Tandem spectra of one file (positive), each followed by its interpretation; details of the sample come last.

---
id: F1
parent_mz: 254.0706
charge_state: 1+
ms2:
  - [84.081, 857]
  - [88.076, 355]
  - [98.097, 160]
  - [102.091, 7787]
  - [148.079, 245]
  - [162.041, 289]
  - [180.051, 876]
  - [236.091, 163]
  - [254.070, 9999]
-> Formula only (level 4): ion C9H12N5O2S+; adduct uncertain. Retention time: 0.7 min.
Peak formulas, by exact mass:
  84.081 = C5H10N+
  180.051 = C6H6N5O2+
  254.070 = precursor

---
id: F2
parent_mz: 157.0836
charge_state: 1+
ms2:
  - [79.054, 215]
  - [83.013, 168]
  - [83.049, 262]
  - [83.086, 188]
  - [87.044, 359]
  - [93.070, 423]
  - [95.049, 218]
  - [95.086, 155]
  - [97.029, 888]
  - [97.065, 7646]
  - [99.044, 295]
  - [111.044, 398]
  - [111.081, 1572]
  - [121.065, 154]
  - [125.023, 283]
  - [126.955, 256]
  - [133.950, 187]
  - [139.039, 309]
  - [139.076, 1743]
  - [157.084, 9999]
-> Ion C6H14NaO3+, likely [M+Na]+ of C6H14O3; structure open. This ion alone may not settle the call. Confidence 0.90. Retention time: 2.1 min.
Peak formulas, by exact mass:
  87.044 = C4H7O2+
  97.065 = C6H9O+
  157.084 = precursor

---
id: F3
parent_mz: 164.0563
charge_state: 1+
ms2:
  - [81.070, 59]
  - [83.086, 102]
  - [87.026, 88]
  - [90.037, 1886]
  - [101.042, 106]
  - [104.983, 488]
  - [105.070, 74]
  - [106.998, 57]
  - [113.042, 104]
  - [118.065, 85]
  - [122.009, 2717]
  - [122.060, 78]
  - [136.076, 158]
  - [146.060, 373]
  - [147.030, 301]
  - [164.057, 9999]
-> Ion C6H14NS2+, likely [M+H]+ of C6H13NS2; structure open. Likely class: Dithiolanes. Confidence 0.92. Retention time: 2.3 min.
Structure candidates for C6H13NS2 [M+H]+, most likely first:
  CC1CSSCC(C)N1 (in silico) (0.13)
  3,7-dimethyl-1,2,5-dithiazepane, CC1CNCC(C)SS1 (0.04)
  C=CCSSCCCN (in silico) (0.03)
  CC1CNSCC(C)S1 (in silico) (0.03)
  other (0.77)
Peak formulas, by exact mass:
  90.037 = C3H8NS+
  104.983 = C3H5S2+
  122.009 = C3H8NS2+
  147.030 = C6H11S2+
  164.057 = precursor

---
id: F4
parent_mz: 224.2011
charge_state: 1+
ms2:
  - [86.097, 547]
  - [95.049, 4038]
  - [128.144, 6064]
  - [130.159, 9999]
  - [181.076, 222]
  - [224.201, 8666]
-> The ion is C14H26NO+. Confidence 0.98. Retention time: 4.2 min.
Peak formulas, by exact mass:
  86.097 = C5H12N+
  95.049 = C6H7O+
  128.144 = C8H18N+
  130.159 = C8H20N+
  224.201 = precursor

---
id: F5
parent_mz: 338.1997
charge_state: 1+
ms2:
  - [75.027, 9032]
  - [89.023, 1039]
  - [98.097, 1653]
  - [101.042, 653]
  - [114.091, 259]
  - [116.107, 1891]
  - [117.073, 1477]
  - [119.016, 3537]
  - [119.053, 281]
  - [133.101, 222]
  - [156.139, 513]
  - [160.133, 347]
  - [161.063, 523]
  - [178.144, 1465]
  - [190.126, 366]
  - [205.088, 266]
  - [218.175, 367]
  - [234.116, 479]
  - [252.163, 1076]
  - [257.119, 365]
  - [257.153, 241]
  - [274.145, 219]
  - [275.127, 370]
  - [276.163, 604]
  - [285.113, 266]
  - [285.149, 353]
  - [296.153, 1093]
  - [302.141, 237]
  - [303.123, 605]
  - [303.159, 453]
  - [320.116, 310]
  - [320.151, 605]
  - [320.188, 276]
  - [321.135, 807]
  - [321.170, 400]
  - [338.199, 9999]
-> Ion C15H32NO5S+, likely [M+H]+ of C15H31NO5S; structure open. Confidence 0.80. Retention time: 4.8 min.
Peak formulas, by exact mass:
  75.027 = C3H7S+
  89.023 = C3H5O3+
  98.097 = C6H12N+
  101.042 = C5H9S+
  116.107 = C6H14NO+
  117.073 = C6H13S+
  119.016 = C4H7O2S+
  156.139 = C9H18NO+
  161.063 = C7H13O2S+
  178.144 = C8H20NO3+
  190.126 = C9H20NOS+
  218.175 = C11H24NO3+
  234.116 = C10H20NO3S+
  252.163 = C11H26NO3S+
  276.163 = C13H26NO3S+
  296.153 = C12H26NO5S+
  338.199 = precursor

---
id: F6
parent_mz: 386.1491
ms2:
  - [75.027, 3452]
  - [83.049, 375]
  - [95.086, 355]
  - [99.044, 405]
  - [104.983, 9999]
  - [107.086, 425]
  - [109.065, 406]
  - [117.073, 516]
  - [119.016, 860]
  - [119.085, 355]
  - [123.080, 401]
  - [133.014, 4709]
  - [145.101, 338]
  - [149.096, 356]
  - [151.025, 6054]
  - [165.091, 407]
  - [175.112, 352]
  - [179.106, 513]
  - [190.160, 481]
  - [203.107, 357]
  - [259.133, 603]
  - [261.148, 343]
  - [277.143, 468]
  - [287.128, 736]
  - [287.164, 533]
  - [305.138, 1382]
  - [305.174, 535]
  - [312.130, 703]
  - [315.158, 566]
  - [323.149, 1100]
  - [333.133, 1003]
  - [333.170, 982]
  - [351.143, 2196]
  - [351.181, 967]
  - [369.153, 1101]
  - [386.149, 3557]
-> Unknown. Retention time: 5.7 min.

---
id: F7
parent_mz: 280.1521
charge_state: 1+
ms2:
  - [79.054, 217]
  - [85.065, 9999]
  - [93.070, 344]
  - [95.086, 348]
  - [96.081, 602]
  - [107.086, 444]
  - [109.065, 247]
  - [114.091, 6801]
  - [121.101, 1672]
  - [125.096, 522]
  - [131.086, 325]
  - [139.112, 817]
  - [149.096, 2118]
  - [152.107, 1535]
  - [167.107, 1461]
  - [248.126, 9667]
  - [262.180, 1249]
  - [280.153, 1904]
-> The ion is C13H23NNaO4+. This ion alone may not settle the call. Confidence 0.92. Retention time: 5.7 min.
Peak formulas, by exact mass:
  85.065 = C5H9O+
  96.081 = C6H10N+
  107.086 = C8H11+
  114.091 = C6H12NO+
  121.101 = C9H13+
  125.096 = C8H13O+
  139.112 = C9H15O+
  149.096 = C10H13O+
  152.107 = C9H14NO+
  167.107 = C10H15O2+
  248.126 = C12H19NNaO3+
  280.153 = precursor

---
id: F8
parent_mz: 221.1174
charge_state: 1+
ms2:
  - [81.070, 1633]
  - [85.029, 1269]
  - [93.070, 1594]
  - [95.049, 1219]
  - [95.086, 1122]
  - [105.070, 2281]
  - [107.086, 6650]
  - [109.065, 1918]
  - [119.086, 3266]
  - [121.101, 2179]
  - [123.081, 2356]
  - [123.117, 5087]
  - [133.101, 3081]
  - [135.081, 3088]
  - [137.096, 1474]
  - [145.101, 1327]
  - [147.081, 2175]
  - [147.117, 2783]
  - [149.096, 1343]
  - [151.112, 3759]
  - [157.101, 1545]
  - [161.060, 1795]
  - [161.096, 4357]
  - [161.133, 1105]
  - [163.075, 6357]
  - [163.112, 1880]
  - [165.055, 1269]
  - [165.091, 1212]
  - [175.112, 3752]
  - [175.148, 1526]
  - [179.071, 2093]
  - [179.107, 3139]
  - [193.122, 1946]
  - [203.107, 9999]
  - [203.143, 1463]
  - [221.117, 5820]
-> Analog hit: Eremofortin B | CC(C)=C1CC2(C)C(=CC1=O)C1OC1C(O)C2C | [M+H]+ | delta -28.0313 | -C2H4. Ion C13H17O3+, neutral C13H16O3. The link is tentative. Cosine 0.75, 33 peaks. Retention time: 5.8 min.
Peak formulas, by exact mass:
  93.070 = C7H9+
  95.049 = C6H7O+
  95.086 = C7H11+
  105.070 = C8H9+
  107.086 = C8H11+
  109.065 = C7H9O+
  119.086 = C9H11+
  121.101 = C9H13+
  123.081 = C8H11O+
  133.101 = C10H13+
  135.081 = C9H11O+
  137.096 = C9H13O+
  145.101 = C11H13+
  147.081 = C10H11O+
  147.117 = C11H15+
  149.096 = C10H13O+
  151.112 = C10H15O+
  157.101 = C12H13+
  161.060 = C10H9O2+
  161.096 = C11H13O+
  163.075 = C10H11O2+
  163.112 = C11H15O+
  165.055 = C9H9O3+
  175.112 = C12H15O+
  179.107 = C11H15O2+
  193.122 = C12H17O2+
  203.107 = C13H15O2+
  221.117 = precursor

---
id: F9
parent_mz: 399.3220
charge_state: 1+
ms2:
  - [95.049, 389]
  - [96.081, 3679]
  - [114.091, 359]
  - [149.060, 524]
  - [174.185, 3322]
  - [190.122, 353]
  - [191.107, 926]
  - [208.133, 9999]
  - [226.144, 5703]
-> Formula C22H42N2O4 ([M+H]+), rings plus double bonds: 3. No structure assigned. Retention time: 6.2 min.
Peak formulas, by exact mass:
  96.081 = C6H10N+
  149.060 = C9H9O2+
  174.185 = C10H24NO+
  191.107 = C12H15O2+
  208.133 = C12H18NO2+
  226.144 = C12H20NO3+

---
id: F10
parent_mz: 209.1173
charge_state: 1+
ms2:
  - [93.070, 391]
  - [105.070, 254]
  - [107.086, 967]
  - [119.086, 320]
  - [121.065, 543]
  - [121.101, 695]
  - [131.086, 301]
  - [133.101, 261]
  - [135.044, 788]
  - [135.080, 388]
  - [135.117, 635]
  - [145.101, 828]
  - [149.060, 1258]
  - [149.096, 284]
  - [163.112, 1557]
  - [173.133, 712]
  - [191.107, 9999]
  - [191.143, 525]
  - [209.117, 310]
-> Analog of Loliolide (CC1(C)CC(O)CC2(C)OC(=O)C=C12); mass difference +12.0000, +C. So [M+H]+ of C12H16O3. Treat the relationship as a lead only. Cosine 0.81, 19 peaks. Retention time: 7.6 min.
Peak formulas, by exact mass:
  93.070 = C7H9+
  105.070 = C8H9+
  107.086 = C8H11+
  119.086 = C9H11+
  121.065 = C8H9O+
  121.101 = C9H13+
  131.086 = C10H11+
  133.101 = C10H13+
  135.044 = C8H7O2+
  135.080 = C9H11O+
  135.117 = C10H15+
  145.101 = C11H13+
  149.060 = C9H9O2+
  149.096 = C10H13O+
  163.112 = C11H15O+
  191.107 = C12H15O2+
  209.117 = precursor

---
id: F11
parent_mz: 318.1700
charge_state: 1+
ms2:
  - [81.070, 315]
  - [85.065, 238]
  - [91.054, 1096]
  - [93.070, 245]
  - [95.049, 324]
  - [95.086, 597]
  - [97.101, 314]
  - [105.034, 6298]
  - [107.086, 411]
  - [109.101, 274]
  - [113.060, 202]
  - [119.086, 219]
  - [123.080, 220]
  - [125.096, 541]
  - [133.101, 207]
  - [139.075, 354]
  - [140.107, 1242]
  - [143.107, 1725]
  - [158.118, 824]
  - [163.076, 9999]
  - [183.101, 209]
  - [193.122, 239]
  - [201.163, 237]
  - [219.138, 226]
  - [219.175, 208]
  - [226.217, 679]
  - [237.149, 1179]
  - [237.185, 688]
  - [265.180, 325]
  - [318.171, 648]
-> The ion is C18H24NO4+. Confidence 0.99. Retention time: 8.0 min.
Peak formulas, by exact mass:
  91.054 = C7H7+
  95.086 = C7H11+
  105.034 = C7H5O+
  107.086 = C8H11+
  125.096 = C8H13O+
  143.107 = C8H15O2+
  158.118 = C8H16NO2+
  163.076 = C10H11O2+
  237.149 = C14H21O3+
  318.171 = precursor

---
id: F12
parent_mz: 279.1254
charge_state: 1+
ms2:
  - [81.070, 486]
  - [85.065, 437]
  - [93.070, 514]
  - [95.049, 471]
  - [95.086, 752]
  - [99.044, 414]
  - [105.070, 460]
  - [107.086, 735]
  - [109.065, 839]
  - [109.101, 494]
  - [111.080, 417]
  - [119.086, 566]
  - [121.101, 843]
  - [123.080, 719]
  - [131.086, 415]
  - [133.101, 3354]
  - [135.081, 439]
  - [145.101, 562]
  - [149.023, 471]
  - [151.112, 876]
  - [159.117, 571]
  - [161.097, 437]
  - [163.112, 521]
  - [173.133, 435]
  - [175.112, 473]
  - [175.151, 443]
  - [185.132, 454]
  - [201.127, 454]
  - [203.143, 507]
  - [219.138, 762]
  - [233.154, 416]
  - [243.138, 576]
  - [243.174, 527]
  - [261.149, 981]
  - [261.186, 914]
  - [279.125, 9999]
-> Ion C11H20N4NaOS+, likely [M+Na]+ of C11H20N4OS; structure open. This ion alone may not settle the call. Confidence 0.92. Retention time: 8.4 min.
Peak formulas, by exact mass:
  81.070 = C6H9+
  85.065 = C5H9O+
  93.070 = C7H9+
  95.049 = C6H7O+
  95.086 = C7H11+
  105.070 = C8H9+
  107.086 = C8H11+
  109.065 = C7H9O+
  109.101 = C8H13+
  111.080 = C7H11O+
  119.086 = C9H11+
  121.101 = C9H13+
  123.080 = C8H11O+
  135.081 = C9H11O+
  279.125 = precursor

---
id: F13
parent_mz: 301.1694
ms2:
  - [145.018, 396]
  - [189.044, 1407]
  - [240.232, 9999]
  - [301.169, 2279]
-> No confident match or formula. Retention time: 8.5 min.

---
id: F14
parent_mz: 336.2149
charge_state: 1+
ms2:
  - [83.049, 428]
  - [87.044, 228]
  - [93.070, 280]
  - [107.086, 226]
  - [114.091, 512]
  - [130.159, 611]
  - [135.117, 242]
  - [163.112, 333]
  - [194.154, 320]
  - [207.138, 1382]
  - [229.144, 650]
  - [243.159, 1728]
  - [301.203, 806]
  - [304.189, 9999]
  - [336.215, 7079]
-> The ion is C17H31NNaO4+. This ion alone may not settle the call. Confidence 0.95. Retention time: 8.7 min.
Peak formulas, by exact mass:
  83.049 = C5H7O+
  114.091 = C6H12NO+
  130.159 = C8H20N+
  207.138 = C13H19O2+
  229.144 = C12H21O4+
  243.159 = C13H23O4+
  304.189 = C16H27NNaO3+
  336.215 = precursor

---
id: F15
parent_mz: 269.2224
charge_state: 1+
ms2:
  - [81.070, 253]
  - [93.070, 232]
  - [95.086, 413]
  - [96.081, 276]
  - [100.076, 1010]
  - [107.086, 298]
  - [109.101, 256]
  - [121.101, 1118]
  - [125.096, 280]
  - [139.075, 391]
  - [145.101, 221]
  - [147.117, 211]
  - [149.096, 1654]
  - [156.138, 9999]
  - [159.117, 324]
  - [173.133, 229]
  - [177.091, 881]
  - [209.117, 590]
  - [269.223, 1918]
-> The ion is C15H29N2O2+. This ion alone may not settle the call. Confidence 0.92. Retention time: 9.4 min.
Peak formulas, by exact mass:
  95.086 = C7H11+
  100.076 = C5H10NO+
  121.101 = C9H13+
  156.138 = C9H18NO+
  269.223 = precursor

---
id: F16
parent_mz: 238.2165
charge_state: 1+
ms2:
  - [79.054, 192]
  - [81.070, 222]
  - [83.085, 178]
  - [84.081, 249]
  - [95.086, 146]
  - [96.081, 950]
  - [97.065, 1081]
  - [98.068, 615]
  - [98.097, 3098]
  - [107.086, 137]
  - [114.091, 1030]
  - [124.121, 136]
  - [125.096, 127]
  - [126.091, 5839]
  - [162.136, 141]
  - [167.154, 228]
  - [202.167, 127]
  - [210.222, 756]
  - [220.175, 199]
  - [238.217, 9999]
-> The ion is C15H28NO+. Confidence 0.99. Retention time: 10.8 min.
Peak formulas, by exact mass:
  84.081 = C5H10N+
  96.081 = C6H10N+
  97.065 = C6H9O+
  98.097 = C6H12N+
  114.091 = C6H12NO+
  126.091 = C7H12NO+
  210.222 = C14H28N+
  238.217 = precursor

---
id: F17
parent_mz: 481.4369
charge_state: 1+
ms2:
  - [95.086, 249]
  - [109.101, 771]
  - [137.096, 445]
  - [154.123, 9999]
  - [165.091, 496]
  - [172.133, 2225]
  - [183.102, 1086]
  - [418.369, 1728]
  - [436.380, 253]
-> Ion formula probably C29H57N2O3+. Confidence 0.58. Retention time: 11.6 min.
Peak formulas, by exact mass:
  109.101 = C8H13+
  137.096 = C9H13O+
  154.123 = C9H16NO+
  165.091 = C10H13O2+
  172.133 = C9H18NO2+
  183.102 = C10H15O3+
  418.369 = C27H48NO2+

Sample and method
Source given for the study: environmental samples
Instrument: Q Exactive
Study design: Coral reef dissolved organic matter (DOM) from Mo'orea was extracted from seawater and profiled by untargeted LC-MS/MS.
Method: Q Exactive LC-MS/MS, PPL extract
Material: seawater DOM (PPL extract)
Setting: coral reef, Mo'orea
Dataset: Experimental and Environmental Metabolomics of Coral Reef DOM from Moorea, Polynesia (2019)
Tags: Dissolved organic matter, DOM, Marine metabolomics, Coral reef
